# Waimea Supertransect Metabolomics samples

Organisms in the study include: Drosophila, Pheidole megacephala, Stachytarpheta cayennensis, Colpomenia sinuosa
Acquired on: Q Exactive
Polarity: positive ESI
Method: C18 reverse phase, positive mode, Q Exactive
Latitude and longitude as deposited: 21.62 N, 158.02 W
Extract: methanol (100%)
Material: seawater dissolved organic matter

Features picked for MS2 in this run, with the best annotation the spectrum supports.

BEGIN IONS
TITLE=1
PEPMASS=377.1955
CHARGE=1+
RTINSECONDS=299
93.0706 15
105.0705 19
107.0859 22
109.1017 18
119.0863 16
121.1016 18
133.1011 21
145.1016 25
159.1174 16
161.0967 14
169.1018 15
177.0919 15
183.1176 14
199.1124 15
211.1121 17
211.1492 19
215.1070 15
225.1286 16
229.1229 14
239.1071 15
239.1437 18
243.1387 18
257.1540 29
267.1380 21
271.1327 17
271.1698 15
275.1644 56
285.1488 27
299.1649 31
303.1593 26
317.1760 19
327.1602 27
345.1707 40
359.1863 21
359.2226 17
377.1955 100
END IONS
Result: The ion is C21H29O6+.
Peak formulas, by exact mass: 93.0706 = C7H9+; 105.0705 = C8H9+; 107.0859 = C8H11+; 109.1017 = C8H13+; 119.0863 = C9H11+; 121.1016 = C9H13+; 133.1011 = C10H13+; 145.1016 = C11H13+; 159.1174 = C12H15+; 161.0967 = C11H13O+; 169.1018 = C13H13+; 177.0919 = C11H13O2+; 183.1176 = C14H15+; 199.1124 = C14H15O+; 211.1121 = C15H15O+; 211.1492 = C16H19+; 215.1070 = C14H15O2+; 225.1286 = C16H17O+; 229.1229 = C15H17O2+; 239.1437 = C17H19O+; 243.1387 = C16H19O2+; 257.1540 = C17H21O2+; 267.1380 = C18H19O2+; 271.1327 = C17H19O3+; 271.1698 = C18H23O2+; 275.1644 = C17H23O3+; 285.1488 = C18H21O3+ (C3H8O3 lost); 299.1649 = C19H23O3+ (C2H6O3 lost); 303.1593 = C18H23O4+ (C3H6O2 lost); 317.1760 = C19H25O4+ (C2H4O2 lost); 327.1602 = C20H23O4+ (CH6O2 lost); 345.1707 = C20H25O5+ (CH4O lost); 359.1863 = C21H27O5+ (H2O lost); 377.1955 = C21H29O6+ precursor

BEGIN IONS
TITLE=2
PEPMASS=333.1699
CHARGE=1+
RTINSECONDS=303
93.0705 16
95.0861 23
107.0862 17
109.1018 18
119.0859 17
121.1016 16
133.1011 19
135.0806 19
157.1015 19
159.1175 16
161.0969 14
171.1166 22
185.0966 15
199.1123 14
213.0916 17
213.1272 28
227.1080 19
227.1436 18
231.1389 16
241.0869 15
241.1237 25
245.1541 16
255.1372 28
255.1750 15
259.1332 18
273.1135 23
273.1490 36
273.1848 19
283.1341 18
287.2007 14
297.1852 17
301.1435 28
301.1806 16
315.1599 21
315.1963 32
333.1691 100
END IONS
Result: The ion is C19H25O5+.
Peak formulas, by exact mass: 93.0705 = C7H9+; 95.0861 = C7H11+; 107.0862 = C8H11+; 109.1018 = C8H13+; 119.0859 = C9H11+; 121.1016 = C9H13+; 133.1011 = C10H13+; 135.0806 = C9H11O+; 157.1015 = C12H13+; 159.1175 = C12H15+; 161.0969 = C11H13O+; 171.1166 = C13H15+; 185.0966 = C13H13O+; 199.1123 = C14H15O+; 213.0916 = C14H13O2+; 213.1272 = C15H17O+; 227.1080 = C15H15O2+; 227.1436 = C16H19O+; 231.1389 = C15H19O2+; 241.1237 = C16H17O2+ (C3H8O3 lost); 245.1541 = C16H21O2+ (C3H4O3 lost); 255.1750 = C18H23O+ (CH2O4 lost); 259.1332 = C16H19O3+ (C3H6O2 lost); 273.1135 = C16H17O4+ (C3H8O lost); 273.1490 = C17H21O3+ (C2H4O2 lost); 283.1341 = C18H19O3+ (CH6O2 lost); 301.1435 = C18H21O4+ (CH4O lost); 315.1599 = C19H23O4+ (H2O lost); 333.1691 = C19H25O5+ precursor

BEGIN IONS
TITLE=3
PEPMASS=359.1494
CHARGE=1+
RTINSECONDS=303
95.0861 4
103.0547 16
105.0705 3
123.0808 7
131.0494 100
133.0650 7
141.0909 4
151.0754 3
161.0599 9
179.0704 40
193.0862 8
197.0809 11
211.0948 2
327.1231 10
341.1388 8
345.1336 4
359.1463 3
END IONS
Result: Likely formula C20H22O6 ([M+H]+, ion C20H23O6+).
Peak formulas, by exact mass: 95.0861 = C7H11+; 103.0547 = C8H7+; 123.0808 = C8H11O+; 131.0494 = C9H7O+; 133.0650 = C9H9O+; 141.0909 = C8H13O2+; 161.0599 = C10H9O2+; 179.0704 = C10H11O3+; 193.0862 = C11H13O3+; 197.0809 = C10H13O4+; 327.1231 = C19H19O5+ (CH4O lost); 341.1388 = C20H21O5+ (H2O lost); 345.1336 = C19H21O6+ (CH2 lost); 359.1463 = C20H23O6+ precursor

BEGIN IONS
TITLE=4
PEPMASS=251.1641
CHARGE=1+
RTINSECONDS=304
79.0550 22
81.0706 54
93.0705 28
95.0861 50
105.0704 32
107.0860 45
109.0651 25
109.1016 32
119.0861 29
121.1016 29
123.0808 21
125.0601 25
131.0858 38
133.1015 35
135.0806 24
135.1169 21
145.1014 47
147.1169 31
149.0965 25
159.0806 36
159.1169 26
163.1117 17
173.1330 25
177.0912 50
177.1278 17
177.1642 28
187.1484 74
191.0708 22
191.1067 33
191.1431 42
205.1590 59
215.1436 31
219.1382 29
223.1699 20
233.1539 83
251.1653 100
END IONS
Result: Likely formula C15H22O3 ([M+H]+, ion C15H23O3+).
Peak formulas, by exact mass: 79.0550 = C6H7+; 81.0706 = C6H9+; 93.0705 = C7H9+; 95.0861 = C7H11+; 105.0704 = C8H9+; 107.0860 = C8H11+; 109.0651 = C7H9O+; 109.1016 = C8H13+; 119.0861 = C9H11+; 121.1016 = C9H13+; 123.0808 = C8H11O+; 125.0601 = C7H9O2+; 131.0858 = C10H11+; 133.1015 = C10H13+; 135.0806 = C9H11O+; 135.1169 = C10H15+; 145.1014 = C11H13+; 147.1169 = C11H15+; 149.0965 = C10H13O+; 159.1169 = C12H15+ (C3H8O3 lost); 163.1117 = C11H15O+ (C4H8O2 lost); 173.1330 = C13H17+ (C2H6O3 lost); 177.0912 = C11H13O2+ (C4H10O lost); 177.1278 = C12H17O+ (C3H6O2 lost); 177.1642 = C13H21+ (C2H2O3 lost); 187.1484 = C14H19+ (CH2O2 + H2O lost); 191.1067 = C12H15O2+ (C3H8O lost); 191.1431 = C13H19O+ (C2H4O2 lost); 205.1590 = C14H21O+ (CH2O2 lost); 215.1436 = C15H19O+ (2 H2O lost); 219.1382 = C14H19O2+ (CH4O lost); 223.1699 = C14H23O2+ (CO lost); 233.1539 = C15H21O2+ (H2O lost); 251.1653 = C15H23O3+ precursor

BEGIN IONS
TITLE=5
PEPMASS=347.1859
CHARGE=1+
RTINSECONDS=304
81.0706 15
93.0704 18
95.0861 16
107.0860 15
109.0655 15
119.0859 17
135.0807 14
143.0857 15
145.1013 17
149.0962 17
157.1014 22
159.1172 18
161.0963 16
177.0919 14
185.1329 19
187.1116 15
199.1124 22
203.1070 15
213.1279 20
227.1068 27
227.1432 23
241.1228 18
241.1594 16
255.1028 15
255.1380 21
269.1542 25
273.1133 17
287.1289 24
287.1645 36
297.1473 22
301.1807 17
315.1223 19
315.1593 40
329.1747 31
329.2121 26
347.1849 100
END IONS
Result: The ion is C20H27O5+.
Peak formulas, by exact mass: 81.0706 = C6H9+; 93.0704 = C7H9+; 95.0861 = C7H11+; 107.0860 = C8H11+; 109.0655 = C7H9O+; 119.0859 = C9H11+; 135.0807 = C9H11O+; 143.0857 = C11H11+; 145.1013 = C11H13+; 149.0962 = C10H13O+; 157.1014 = C12H13+; 159.1172 = C12H15+; 161.0963 = C11H13O+; 177.0919 = C11H13O2+; 185.1329 = C14H17+; 187.1116 = C13H15O+; 199.1124 = C14H15O+; 203.1070 = C13H15O2+; 213.1279 = C15H17O+; 227.1068 = C15H15O2+; 227.1432 = C16H19O+; 241.1228 = C16H17O2+; 241.1594 = C17H21O+; 255.1380 = C17H19O2+ (C3H8O3 lost); 269.1542 = C18H21O2+ (C2H6O3 lost); 273.1133 = C16H17O4+ (C4H10O lost); 287.1289 = C17H19O4+ (C3H8O lost); 287.1645 = C18H23O3+ (C2H4O2 lost); 301.1807 = C19H25O3+ (CH2O2 lost); 315.1593 = C19H23O4+ (CH4O lost); 329.1747 = C20H25O4+ (H2O lost); 347.1849 = C20H27O5+ precursor

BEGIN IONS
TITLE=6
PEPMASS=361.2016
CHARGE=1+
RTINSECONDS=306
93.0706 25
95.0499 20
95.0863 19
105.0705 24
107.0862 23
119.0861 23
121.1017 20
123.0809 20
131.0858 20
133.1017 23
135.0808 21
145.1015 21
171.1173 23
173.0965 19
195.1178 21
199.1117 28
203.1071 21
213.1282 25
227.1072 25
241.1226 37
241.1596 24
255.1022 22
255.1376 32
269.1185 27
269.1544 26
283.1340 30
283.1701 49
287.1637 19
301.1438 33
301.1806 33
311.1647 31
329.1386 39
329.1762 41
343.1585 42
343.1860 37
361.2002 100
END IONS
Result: The ion is C21H29O5+.
Peak formulas, by exact mass: 93.0706 = C7H9+; 95.0499 = C6H7O+; 95.0863 = C7H11+; 105.0705 = C8H9+; 107.0862 = C8H11+; 119.0861 = C9H11+; 121.1017 = C9H13+; 123.0809 = C8H11O+; 131.0858 = C10H11+; 133.1017 = C10H13+; 135.0808 = C9H11O+; 145.1015 = C11H13+; 171.1173 = C13H15+; 173.0965 = C12H13O+; 195.1178 = C15H15+; 199.1117 = C14H15O+; 203.1071 = C13H15O2+; 213.1282 = C15H17O+; 227.1072 = C15H15O2+; 241.1226 = C16H17O2+; 241.1596 = C17H21O+; 255.1376 = C17H19O2+; 269.1544 = C18H21O2+ (C3H8O3 lost); 283.1340 = C18H19O3+ (C3H10O2 lost); 283.1701 = C19H23O2+ (C2H6O3 lost); 301.1438 = C18H21O4+ (C3H8O lost); 301.1806 = C19H25O3+ (C2H4O2 lost); 311.1647 = C20H23O3+ (CH6O2 lost); 329.1762 = C20H25O4+ (CH4O lost); 361.2002 = C21H29O5+ precursor

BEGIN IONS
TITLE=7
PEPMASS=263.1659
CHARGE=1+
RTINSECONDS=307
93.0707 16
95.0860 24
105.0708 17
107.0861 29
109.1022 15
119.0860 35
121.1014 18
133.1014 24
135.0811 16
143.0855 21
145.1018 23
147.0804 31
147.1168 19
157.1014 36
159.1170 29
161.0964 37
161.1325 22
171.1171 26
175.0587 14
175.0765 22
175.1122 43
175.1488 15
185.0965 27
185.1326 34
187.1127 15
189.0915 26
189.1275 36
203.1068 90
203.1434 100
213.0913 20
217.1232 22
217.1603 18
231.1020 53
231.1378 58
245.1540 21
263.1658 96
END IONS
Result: The ion is C16H23O3+.
Peak formulas, by exact mass: 93.0707 = C7H9+; 95.0860 = C7H11+; 105.0708 = C8H9+; 107.0861 = C8H11+; 109.1022 = C8H13+; 119.0860 = C9H11+; 121.1014 = C9H13+; 133.1014 = C10H13+; 135.0811 = C9H11O+; 143.0855 = C11H11+; 145.1018 = C11H13+; 147.0804 = C10H11O+; 147.1168 = C11H15+; 157.1014 = C12H13+; 159.1170 = C12H15+; 161.0964 = C11H13O+; 161.1325 = C12H17+; 171.1171 = C13H15+ (C3H8O3 lost); 175.0765 = C11H11O2+ (C5H12O lost); 175.1122 = C12H15O+ (C4H8O2 lost); 175.1488 = C13H19+ (C3H4O3 lost); 185.0965 = C13H13O+ (C3H10O2 lost); 185.1326 = C14H17+ (C2H6O3 lost); 187.1127 = C13H15O+ (C3H8O2 lost); 189.0915 = C12H13O2+ (C4H10O lost); 189.1275 = C13H17O+ (C3H6O2 lost); 203.1068 = C13H15O2+ (C3H8O lost); 203.1434 = C14H19O+ (C2H4O2 lost); 217.1232 = C14H17O2+ (C2H6O lost); 217.1603 = C15H21O+ (CH2O2 lost); 231.1378 = C15H19O2+ (CH4O lost); 245.1540 = C16H21O2+ (H2O lost); 263.1658 = C16H23O3+ precursor

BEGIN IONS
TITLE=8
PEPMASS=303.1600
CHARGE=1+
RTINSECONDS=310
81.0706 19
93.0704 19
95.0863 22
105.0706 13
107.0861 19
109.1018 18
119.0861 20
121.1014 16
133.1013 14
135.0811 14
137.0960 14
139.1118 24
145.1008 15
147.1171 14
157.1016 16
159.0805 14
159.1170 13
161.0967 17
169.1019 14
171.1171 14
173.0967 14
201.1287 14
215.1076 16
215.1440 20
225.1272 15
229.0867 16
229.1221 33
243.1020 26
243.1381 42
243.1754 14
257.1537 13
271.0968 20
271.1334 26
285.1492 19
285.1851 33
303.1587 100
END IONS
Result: The ion is C18H23O4+.
Peak formulas, by exact mass: 81.0706 = C6H9+; 93.0704 = C7H9+; 95.0863 = C7H11+; 105.0706 = C8H9+; 107.0861 = C8H11+; 109.1018 = C8H13+; 119.0861 = C9H11+; 121.1014 = C9H13+; 133.1013 = C10H13+; 135.0811 = C9H11O+; 137.0960 = C9H13O+; 139.1118 = C9H15O+; 145.1008 = C11H13+; 147.1171 = C11H15+; 157.1016 = C12H13+; 159.0805 = C11H11O+; 159.1170 = C12H15+; 161.0967 = C11H13O+; 169.1019 = C13H13+; 171.1171 = C13H15+; 173.0967 = C12H13O+; 201.1287 = C14H17O+; 215.1076 = C14H15O2+ (C4H8O2 lost); 215.1440 = C15H19O+ (C3H4O3 lost); 225.1272 = C16H17O+ (C2H6O3 lost); 229.0867 = C14H13O3+ (C4H10O lost); 229.1221 = C15H17O2+ (C3H6O2 lost); 243.1020 = C15H15O3+ (C3H8O lost); 243.1381 = C16H19O2+ (C2H4O2 lost); 257.1537 = C17H21O2+ (CH2O2 lost); 271.1334 = C17H19O3+ (CH4O lost); 285.1492 = C18H21O3+ (H2O lost); 303.1587 = C18H23O4+ precursor
